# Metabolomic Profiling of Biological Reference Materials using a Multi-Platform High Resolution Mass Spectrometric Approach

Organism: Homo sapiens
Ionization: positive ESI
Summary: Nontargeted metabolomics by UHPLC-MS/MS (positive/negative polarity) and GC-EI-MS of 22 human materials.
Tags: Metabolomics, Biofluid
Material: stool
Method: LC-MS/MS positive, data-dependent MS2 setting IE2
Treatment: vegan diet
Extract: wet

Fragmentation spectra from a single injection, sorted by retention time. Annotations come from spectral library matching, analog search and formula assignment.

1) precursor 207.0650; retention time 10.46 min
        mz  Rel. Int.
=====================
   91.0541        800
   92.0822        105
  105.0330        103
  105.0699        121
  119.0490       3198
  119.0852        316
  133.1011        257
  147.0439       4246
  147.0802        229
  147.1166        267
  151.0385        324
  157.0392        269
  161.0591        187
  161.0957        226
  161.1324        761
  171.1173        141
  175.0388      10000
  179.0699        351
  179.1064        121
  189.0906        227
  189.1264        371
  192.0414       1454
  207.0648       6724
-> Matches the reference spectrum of Sinapic acid. Formula C11H12O5, ion [M+H-H2O]+, structure COc1cc(C=CC(=O)O)cc(OC)c1O. Compound class: Cinnamic acids and derivatives.
Fragment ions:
- 91.0541 C7H7+ benzyl/tropylium
- 105.0330 C7H5O+
- 119.0490 C8H7O+ loss of C3H4O3
- 147.0439 C9H7O2+ coumaroyl acylium
- 175.0388 C10H7O3+ loss of CH4O
- 179.0699 C10H11O3+ loss of CO
- 192.0414 C10H8O4+•
- 207.0648 C11H11O4+ precursor

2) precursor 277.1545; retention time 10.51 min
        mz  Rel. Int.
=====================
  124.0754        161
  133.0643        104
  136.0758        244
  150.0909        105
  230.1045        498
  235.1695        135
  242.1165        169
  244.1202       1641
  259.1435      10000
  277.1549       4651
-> Ion C15H21N2O3+, likely [M+H]+ of C15H20N2O3; structure open.
Fragment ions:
- 244.1202 C14H16N2O2+•
- 259.1435 C15H19N2O2+ loss of H2O
- 277.1549 C15H21N2O3+ precursor

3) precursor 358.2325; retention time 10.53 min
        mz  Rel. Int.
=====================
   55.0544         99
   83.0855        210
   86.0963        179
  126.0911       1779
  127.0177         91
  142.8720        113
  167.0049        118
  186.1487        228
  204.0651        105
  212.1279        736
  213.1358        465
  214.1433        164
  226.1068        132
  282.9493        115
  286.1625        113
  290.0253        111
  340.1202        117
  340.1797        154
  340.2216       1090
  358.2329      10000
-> Tentative composition C17H32N3O5+.
Fragment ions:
- 55.0544 C4H7+
- 83.0855 C6H11+
- 86.0963 C5H12N+
- 126.0911 C7H12NO+
- 186.1487 C10H20NO2+
- 212.1279 C11H18NO3+
- 214.1433 C11H20NO3+
- 226.1068 C11H16NO4+
- 340.2216 C17H30N3O4+ loss of H2O
- 358.2329 C17H32N3O5+ precursor

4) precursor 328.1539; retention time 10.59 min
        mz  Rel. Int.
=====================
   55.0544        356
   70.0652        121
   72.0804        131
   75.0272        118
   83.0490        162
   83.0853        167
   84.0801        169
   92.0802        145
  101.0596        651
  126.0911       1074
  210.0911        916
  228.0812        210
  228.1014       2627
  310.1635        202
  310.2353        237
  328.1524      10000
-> Ion C19H22NO4+, likely [M+H]+ of C19H21NO4; structure open.
Fragment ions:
- 55.0544 C4H7+
- 70.0652 C4H8N+
- 72.0804 C4H10N+
- 83.0490 C5H7O+
- 83.0853 C6H11+
- 84.0801 C5H10N+
- 101.0596 C5H9O2+
- 126.0911 C7H12NO+
- 210.0911 C14H12NO+
- 228.0812 C17H10N+
- 228.1014 C14H14NO2+
- 328.1524 C19H22NO4+ precursor

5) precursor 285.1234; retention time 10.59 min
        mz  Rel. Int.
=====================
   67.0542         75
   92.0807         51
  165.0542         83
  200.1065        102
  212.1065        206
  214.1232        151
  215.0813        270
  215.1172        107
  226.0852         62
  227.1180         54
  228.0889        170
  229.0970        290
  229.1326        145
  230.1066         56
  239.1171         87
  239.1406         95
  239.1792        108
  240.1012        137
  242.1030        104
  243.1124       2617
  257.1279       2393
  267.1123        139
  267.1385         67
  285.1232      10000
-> Composition C16H17N2O3+; not identified further.
Fragment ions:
- 212.1065 C14H14NO+ loss of C2H3NO2
- 214.1232 C14H16NO+ loss of C2HNO2
- 215.0813 C12H11N2O2+ loss of C4H6O
- 215.1172 C13H15N2O+ loss of C3H2O2
- 229.0970 C13H13N2O2+ loss of C3H4O
- 229.1326 C14H17N2O+ loss of C2O2
- 240.1012 C15H14NO2+ loss of CH3NO
- 243.1124 C14H15N2O2+ loss of C2H2O
- 257.1279 C15H17N2O2+ loss of CO
- 267.1123 C16H15N2O2+ loss of H2O
- 285.1232 C16H17N2O3+ precursor

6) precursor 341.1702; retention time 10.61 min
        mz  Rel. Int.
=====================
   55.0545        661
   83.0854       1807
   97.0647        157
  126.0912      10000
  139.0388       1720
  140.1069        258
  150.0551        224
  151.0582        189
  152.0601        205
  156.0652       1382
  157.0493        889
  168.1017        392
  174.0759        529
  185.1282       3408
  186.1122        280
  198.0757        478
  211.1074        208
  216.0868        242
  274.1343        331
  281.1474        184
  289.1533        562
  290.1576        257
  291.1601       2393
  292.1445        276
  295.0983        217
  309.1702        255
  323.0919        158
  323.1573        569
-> Tentative composition C16H25N2O6+.
Fragment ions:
- 55.0545 C4H7+
- 83.0854 C6H11+
- 126.0912 C7H12NO+
- 139.0388 C7H7O3+
- 156.0652 C7H10NO3+
- 157.0493 C7H9O4+
- 174.0759 C7H12NO4+
- 185.1282 C9H17N2O2+
- 198.0757 C9H12NO4+

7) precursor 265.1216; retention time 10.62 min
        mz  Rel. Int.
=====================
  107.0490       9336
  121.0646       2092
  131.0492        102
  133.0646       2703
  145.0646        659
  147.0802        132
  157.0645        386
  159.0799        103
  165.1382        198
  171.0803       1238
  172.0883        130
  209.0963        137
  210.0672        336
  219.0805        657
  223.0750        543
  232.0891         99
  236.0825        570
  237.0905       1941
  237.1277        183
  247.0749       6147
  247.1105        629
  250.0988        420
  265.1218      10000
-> Composition C18H17O2+; not identified further.
Fragment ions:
- 107.0490 C7H7O+
- 121.0646 C8H9O+
- 133.0646 C9H9O+
- 145.0646 C10H9O+
- 157.0645 C11H9O+
- 171.0803 C12H11O+ loss of C6H6O
- 219.0805 C16H11O+ loss of C2H6O
- 223.0750 C15H11O2+ loss of C3H6
- 237.0905 C16H13O2+ loss of C2H4
- 247.1105 C18H15O+ loss of H2O
- 265.1218 C18H17O2+ precursor
Candidates, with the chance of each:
- 0.06 5,6,11,12-tetrahydrochrysene-2,8-diol, Oc1ccc2c(c1)CCC1=C2CCc2cc(O)ccc21 as [M+H]+
- 0.04 3'-methyl-2,2'-spirobi[1,3-dihydroindene]-1',5,5'-triol, CC1c2cc(O)ccc2C(O)C12Cc1ccc(O)cc1C2 as [M+H-H2O]+
- 0.90 something else

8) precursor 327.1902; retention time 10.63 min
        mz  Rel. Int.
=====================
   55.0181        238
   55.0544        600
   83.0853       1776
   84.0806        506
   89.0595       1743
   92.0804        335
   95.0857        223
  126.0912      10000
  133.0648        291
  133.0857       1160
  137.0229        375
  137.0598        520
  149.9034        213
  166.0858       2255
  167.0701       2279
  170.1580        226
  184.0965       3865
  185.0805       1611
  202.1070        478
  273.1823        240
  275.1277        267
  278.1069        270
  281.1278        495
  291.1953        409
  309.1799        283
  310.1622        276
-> Composition C16H27N2O5+; not identified further.
Fragment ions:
- 55.0544 C4H7+
- 83.0853 C6H11+
- 84.0806 C5H10N+
- 89.0595 C4H9O2+
- 126.0912 C7H12NO+
- 133.0857 C6H13O3+
- 137.0598 C8H9O2+
- 166.0858 C9H12NO2+
- 167.0701 C9H11O3+
- 184.0965 C9H14NO3+
- 185.0805 C9H13O4+
- 202.1070 C9H16NO4+

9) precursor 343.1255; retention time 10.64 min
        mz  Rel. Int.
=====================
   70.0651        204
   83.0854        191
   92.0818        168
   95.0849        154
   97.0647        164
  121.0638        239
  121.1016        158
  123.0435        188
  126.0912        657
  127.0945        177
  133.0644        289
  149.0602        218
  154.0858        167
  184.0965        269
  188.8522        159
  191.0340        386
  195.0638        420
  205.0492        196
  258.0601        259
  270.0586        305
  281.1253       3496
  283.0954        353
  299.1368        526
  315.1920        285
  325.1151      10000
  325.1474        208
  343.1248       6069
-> Composition C16H20N2NaO5+; not identified further. This ion alone may not settle the call.
Fragment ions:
- 126.0912 C7H12NO+
- 281.1253 C15H18N2NaO2+ loss of CH2O3
- 299.1368 C15H20N2NaO3+ loss of CO2
- 325.1151 C16H18N2NaO4+ loss of H2O
- 343.1248 C16H20N2NaO5+ precursor

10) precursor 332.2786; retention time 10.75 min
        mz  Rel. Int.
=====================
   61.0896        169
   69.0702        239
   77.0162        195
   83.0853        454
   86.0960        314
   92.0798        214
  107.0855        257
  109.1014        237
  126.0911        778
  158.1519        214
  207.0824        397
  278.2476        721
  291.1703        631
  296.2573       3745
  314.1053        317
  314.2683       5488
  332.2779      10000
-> Ion C18H38NO4+, likely [M+H]+ of C18H37NO4; structure open.
Fragment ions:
- 69.0702 C5H9+
- 83.0853 C6H11+
- 86.0960 C5H12N+
- 107.0855 C8H11+
- 109.1014 C8H13+
- 126.0911 C7H12NO+
- 278.2476 C18H32NO+ loss of 3 H2O
- 296.2573 C18H34NO2+ loss of 2 H2O
- 314.2683 C18H36NO3+ loss of H2O
- 332.2779 C18H38NO4+ precursor

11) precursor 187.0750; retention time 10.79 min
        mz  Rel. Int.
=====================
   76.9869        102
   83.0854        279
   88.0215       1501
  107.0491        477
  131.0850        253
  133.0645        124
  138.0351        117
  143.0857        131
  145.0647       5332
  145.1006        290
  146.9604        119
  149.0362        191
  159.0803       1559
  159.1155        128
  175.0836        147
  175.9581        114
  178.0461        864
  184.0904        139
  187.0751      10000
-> Composition C12H11O2+; not identified further.
Fragment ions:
- 107.0491 C7H7O+ loss of C5H4O
- 131.0850 C10H11+ loss of C2O2
- 145.0647 C10H9O+ loss of C2H2O
- 159.0803 C11H11O+ loss of CO
- 187.0751 C12H11O2+ precursor

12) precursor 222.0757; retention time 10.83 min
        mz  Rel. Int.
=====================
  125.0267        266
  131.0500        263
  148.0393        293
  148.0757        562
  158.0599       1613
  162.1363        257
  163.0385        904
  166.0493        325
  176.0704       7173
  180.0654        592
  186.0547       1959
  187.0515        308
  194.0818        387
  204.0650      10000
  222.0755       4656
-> Ion C11H12NO4+, likely [M+H]+ of C11H11NO4; structure open.
Fragment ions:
- 148.0757 C9H10NO+ loss of C2H2O3
- 158.0599 C10H8NO+ loss of CH2O2 + H2O
- 163.0385 C9H7O3+ loss of C2H5NO
- 176.0704 C10H10NO2+ loss of CH2O2
- 180.0654 C9H10NO3+ loss of C2H2O
- 186.0547 C11H8NO2+ loss of 2 H2O
- 204.0650 C11H10NO3+ loss of H2O
- 222.0755 C11H12NO4+ precursor

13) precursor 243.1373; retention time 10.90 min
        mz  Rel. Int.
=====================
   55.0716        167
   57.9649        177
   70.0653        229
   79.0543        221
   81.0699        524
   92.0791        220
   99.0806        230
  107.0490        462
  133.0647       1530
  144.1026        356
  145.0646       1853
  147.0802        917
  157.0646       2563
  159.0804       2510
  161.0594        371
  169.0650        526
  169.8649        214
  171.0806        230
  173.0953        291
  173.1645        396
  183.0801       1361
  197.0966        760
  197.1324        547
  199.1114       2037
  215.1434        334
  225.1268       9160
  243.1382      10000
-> Composition C16H19O2+; not identified further.
Fragment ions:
- 81.0699 C6H9+
- 107.0490 C7H7O+
- 133.0647 C9H9O+
- 145.0646 C10H9O+ loss of C6H10O
- 147.0802 C10H11O+ loss of C6H8O
- 157.0646 C11H9O+ loss of C5H10O
- 159.0804 C11H11O+ loss of C5H8O
- 161.0594 C10H9O2+ loss of C6H10
- 169.0650 C12H9O+ loss of C4H10O
- 183.0801 C13H11O+ loss of C3H8O
- 197.0966 C14H13O+ loss of C2H6O
- 197.1324 C15H17+ loss of CH2O2
- 199.1114 C14H15O+ loss of C2H4O
- 225.1268 C16H17O+ loss of H2O
- 243.1382 C16H19O2+ precursor

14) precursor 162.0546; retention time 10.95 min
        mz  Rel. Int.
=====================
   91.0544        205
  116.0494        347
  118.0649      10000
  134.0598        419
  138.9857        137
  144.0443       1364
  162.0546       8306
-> [M+H]+, C9H7NO2, O=C(O)c1c[nH]c2ccccc12, Indole-3-carboxylic acid [level 2]. Compound class: Organoheterocyclic compounds / Indoles and derivatives.
Fragment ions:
- 91.0544 C7H7+ loss of C2HNO2
- 116.0494 C8H6N+ loss of CH2O2
- 118.0649 C8H8N+ loss of CO2
- 134.0598 C8H8NO+ loss of CO
- 144.0443 C9H6NO+ loss of H2O
- 162.0546 C9H8NO2+ precursor

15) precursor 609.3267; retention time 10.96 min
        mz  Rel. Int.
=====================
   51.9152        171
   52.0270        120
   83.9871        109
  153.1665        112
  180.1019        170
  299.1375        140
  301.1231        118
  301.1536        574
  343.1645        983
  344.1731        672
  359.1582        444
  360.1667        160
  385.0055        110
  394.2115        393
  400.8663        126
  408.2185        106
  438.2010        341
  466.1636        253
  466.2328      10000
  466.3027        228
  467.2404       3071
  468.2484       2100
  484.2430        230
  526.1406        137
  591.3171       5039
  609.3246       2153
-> Ion C33H45N4O7+, likely [M+H]+ of C33H44N4O7; structure open. Likely class: Tetrapyrroles and derivatives.
Fragment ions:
- 301.1536 C17H21N2O3+
- 343.1645 C19H23N2O4+
- 359.1582 C19H23N2O5+
- 466.2328 C26H32N3O5+
- 468.2484 C26H34N3O5+
- 591.3171 C33H43N4O6+ loss of H2O
- 609.3246 C33H45N4O7+ precursor

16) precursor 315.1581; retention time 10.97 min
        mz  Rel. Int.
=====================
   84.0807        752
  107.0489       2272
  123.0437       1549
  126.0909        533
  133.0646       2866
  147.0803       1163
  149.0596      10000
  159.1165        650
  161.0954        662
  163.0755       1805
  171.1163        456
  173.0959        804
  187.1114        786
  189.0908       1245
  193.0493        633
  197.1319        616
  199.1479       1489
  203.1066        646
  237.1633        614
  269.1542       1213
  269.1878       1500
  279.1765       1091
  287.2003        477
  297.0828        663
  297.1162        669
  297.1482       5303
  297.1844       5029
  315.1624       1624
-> Composition C19H23O4+; not identified further.
Fragment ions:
- 107.0489 C7H7O+
- 123.0437 C7H7O2+
- 133.0646 C9H9O+
- 147.0803 C10H11O+
- 149.0596 C9H9O2+
- 159.1165 C12H15+
- 161.0954 C11H13O+
- 163.0755 C10H11O2+
- 171.1163 C13H15+
- 173.0959 C12H13O+
- 187.1114 C13H15O+
- 189.0908 C12H13O2+
- 193.0493 C10H9O4+
- 197.1319 C15H17+
- 199.1479 C15H19+
- 203.1066 C13H15O2+
- 237.1633 C18H21+ loss of CH2O4
- 269.1542 C18H21O2+ loss of CH2O2
- 297.1482 C19H21O3+ loss of H2O
- 315.1624 C19H23O4+ precursor

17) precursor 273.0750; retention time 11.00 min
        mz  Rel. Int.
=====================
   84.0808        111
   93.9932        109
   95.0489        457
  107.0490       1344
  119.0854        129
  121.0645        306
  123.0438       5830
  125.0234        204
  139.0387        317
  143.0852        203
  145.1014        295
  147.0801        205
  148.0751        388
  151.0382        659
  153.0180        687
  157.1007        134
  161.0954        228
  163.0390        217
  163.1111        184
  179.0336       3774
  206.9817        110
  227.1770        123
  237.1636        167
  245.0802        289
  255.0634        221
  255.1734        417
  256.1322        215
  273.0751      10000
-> Ion C15H13O5+, likely [M+H]+ of C15H12O5; structure open. Likely class: Isoflavonoids.
Fragment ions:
- 95.0489 C6H7O+
- 107.0490 C7H7O+
- 121.0645 C8H9O+
- 123.0438 C7H7O2+
- 139.0387 C7H7O3+
- 151.0382 C8H7O3+
- 153.0180 C7H5O4+
- 179.0336 C9H7O4+ loss of C6H6O
- 245.0802 C14H13O4+ loss of CO
- 273.0751 C15H13O5+ precursor
Candidates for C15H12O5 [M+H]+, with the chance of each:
- 0.52 BIDD:ER0071, O=C1c2c(O)cc(O)cc2OCC1c1ccc(O)cc1
- 0.18 6-Hydroxydihydrodaidzein, O=C1c2cc(O)c(O)cc2OCC1c1ccc(O)cc1
- 0.05 8-Hydroxydihydrodaidzein, O=C1c2ccc(O)c(O)c2OCC1c1ccc(O)cc1
- 0.04 7,8-dihydroxy-3-(4-hydroxyphenyl)-3,4-dihydrochromen-2-one, O=C1Oc2c(ccc(O)c2O)CC1c1ccc(O)cc1
- 0.21 something else

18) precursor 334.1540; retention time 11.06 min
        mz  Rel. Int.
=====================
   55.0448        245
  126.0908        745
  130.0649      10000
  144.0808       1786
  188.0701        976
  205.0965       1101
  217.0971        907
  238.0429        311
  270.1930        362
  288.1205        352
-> C20H19N3O2, [M+H]+, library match (level 2). SMILES O=C(O)C(Cc1c[nH]c2ccccc12)NCc1c[nH]c2ccccc12.
Fragment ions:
- 130.0649 C9H8N+ indolylmethyl (quinolinium)
- 144.0808 C10H10N+
- 188.0701 C11H10NO2+ (*C(Cc1c[nH]c2ccccc12)C(=O)O)
- 205.0965 C11H13N2O2+
- 217.0971 C12H13N2O2+

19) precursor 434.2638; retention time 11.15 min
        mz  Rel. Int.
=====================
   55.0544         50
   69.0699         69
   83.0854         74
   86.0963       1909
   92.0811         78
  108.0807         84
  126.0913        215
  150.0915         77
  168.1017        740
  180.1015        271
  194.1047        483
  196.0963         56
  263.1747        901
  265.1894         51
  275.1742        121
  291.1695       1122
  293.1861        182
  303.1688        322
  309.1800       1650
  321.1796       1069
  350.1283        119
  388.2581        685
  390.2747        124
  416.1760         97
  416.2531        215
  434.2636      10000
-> Composition C23H36N3O5+; not identified further.
Fragment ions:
- 86.0963 C5H12N+
- 108.0807 C7H10N+
- 126.0913 C7H12NO+
- 150.0915 C9H12NO+
- 168.1017 C9H14NO2+
- 180.1015 C10H14NO2+
- 194.1047 C10H14N2O2+•
- 263.1747 C15H23N2O2+
- 275.1742 C16H23N2O2+
- 291.1695 C16H23N2O3+
- 293.1861 C16H25N2O3+
- 303.1688 C17H23N2O3+
- 309.1800 C16H25N2O4+
- 321.1796 C17H25N2O4+
- 388.2581 C22H34N3O3+ loss of CH2O2
- 390.2747 C22H36N3O3+ loss of CO2
- 416.2531 C23H34N3O4+ loss of H2O
- 434.2636 C23H36N3O5+ precursor

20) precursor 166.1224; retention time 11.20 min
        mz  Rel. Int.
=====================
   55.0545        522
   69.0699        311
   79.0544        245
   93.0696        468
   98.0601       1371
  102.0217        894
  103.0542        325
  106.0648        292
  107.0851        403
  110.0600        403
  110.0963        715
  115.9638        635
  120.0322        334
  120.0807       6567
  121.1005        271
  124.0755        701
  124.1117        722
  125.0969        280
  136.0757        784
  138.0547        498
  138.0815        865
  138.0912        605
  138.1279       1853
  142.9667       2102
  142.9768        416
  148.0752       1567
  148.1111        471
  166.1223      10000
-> Composition C10H16NO+; not identified further.
Fragment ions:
- 55.0545 C4H7+
- 69.0699 C5H9+ loss of C5H7NO
- 93.0696 C7H9+ loss of C3H7NO
- 98.0601 C5H8NO+ loss of C5H8
- 103.0542 C8H7+ loss of C2H9NO
- 106.0648 C7H8N+ loss of C3H8O
- 107.0851 C8H11+ loss of C2H5NO
- 110.0600 C6H8NO+ loss of C4H8
- 110.0963 C7H12N+ loss of C3H4O
- 120.0807 C8H10N+ loss of C2H6O
- 121.1005 C9H13+ loss of CH3NO
- 124.0755 C7H10NO+ loss of C3H6
- 124.1117 C8H14N+ loss of C2H2O
- 125.0969 C8H13O+ loss of C2H3N
- 136.0757 C8H10NO+ loss of C2H6
- 138.0912 C8H12NO+ loss of C2H4
- 138.1279 C9H16N+ loss of CO
- 148.1111 C10H14N+ loss of H2O
- 166.1223 C10H16NO+ precursor
